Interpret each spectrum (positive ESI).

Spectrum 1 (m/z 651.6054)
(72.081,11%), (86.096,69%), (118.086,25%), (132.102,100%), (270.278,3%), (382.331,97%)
Fragment formulas: 382.331 C23H44NO3+, 132.102 C6H14NO2+, 118.086 C5H12NO2+, 86.096 C5H12N+. The ion is C40H79N2O4+. RT 16.5 min.

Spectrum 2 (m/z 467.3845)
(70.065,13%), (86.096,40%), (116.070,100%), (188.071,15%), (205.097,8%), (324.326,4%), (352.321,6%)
Assigned ions: 188.071 C11H10NO2+, 116.070 C5H10NO2+, 86.096 C5H12N+, 70.065 C4H8N+. C27H51N2O4+; most likely C27H50N2O4 as [M+H]+. No structure assigned. Class: Carboxylic acids and derivatives. RT 16.5 min.

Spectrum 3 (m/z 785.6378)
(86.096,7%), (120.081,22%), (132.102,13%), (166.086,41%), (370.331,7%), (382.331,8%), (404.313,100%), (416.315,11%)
The ion is C46H86N2NaO6+. Another ion of the same compound would help confirm this. RT 16.6 min.

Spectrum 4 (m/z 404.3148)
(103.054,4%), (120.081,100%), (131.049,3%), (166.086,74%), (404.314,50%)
Marker ions: 120.081 phenylalanine immonium. [M+H]+, C25H41NO3, CCCCCCCCCCCCCCCC(=O)NC(Cc1ccccc1)C(=O)O, Phe-C16:0 [level 2] The spectrum does not separate it from FA 16:0 amide of phenylalanine. Co-elutes with scan 3, which gives this ion as a fragment: possibly formed in the source. RT 16.6 min.

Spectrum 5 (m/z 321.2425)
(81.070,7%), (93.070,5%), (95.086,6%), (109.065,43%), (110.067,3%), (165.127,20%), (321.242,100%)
Main product ions: 165.127 C11H17O+, 109.065 C7H9O+. C20H33O3+; most likely C20H32O3 as [M+H]+. No structure assigned. RT 16.7 min.

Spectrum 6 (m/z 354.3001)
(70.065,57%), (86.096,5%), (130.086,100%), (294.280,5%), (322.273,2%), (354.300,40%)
C21H40NO3+; most likely C21H39NO3 as [M+H]+. No structure assigned. RT 16.8 min.

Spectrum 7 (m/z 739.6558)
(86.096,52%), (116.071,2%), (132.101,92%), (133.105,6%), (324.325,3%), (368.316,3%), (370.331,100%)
Main product ions: 370.331 C22H44NO3+, 132.101 C6H14NO2+, 86.096 C5H12N+. The ion is C44H87N2O6+. Class: Carboxylic acids and derivatives. RT 16.8 min.

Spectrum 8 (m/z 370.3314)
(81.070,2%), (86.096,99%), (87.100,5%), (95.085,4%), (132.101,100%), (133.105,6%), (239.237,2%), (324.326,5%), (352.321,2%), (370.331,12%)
The ion is C22H44NO3+. Class: Carboxylic acids and derivatives. RT 16.8 min.

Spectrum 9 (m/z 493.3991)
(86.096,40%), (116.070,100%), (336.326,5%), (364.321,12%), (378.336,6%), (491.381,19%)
Assigned ions: 116.070 C5H10NO2+, 86.096 C5H12N+. C29H53N2O4+; most likely C29H52N2O4 as [M+H]+. No structure assigned. Class: Carboxylic acids and derivatives. RT 16.8 min.

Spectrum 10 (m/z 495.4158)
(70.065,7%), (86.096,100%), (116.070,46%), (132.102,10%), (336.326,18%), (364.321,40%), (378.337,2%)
Fragments: 364.321 C23H42NO2+, 336.326 C22H42NO+, 116.070 C5H10NO2+, 86.096 C5H12N+. C29H55N2O4+; most likely C29H54N2O4 as [M+H]+. No structure assigned. Class: Carboxylic acids and derivatives. RT 16.9 min.

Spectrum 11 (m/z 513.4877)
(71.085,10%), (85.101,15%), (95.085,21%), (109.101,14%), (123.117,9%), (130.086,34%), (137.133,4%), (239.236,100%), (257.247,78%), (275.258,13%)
Assigned ions: 257.247 C16H33O2+, 239.236 C16H31O+. The ion is C32H65O4+. RT 16.9 min.

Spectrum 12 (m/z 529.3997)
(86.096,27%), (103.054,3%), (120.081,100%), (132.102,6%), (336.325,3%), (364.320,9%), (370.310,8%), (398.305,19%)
Main product ions: 398.305 C26H40NO2+, 370.310 C25H40NO+, 364.320 C23H42NO2+, 132.102 C6H14NO2+, 120.081 C8H10N+, 86.096 C5H12N+. The ion is C32H53N2O4+. Class: Carboxylic acids and derivatives. RT 16.9 min.

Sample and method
Organism: Pseudoalteromonas
Acquired on: impact II
This injection: medium: agar; extract: Lyophilized; strain: Cnat-2-18
Dataset: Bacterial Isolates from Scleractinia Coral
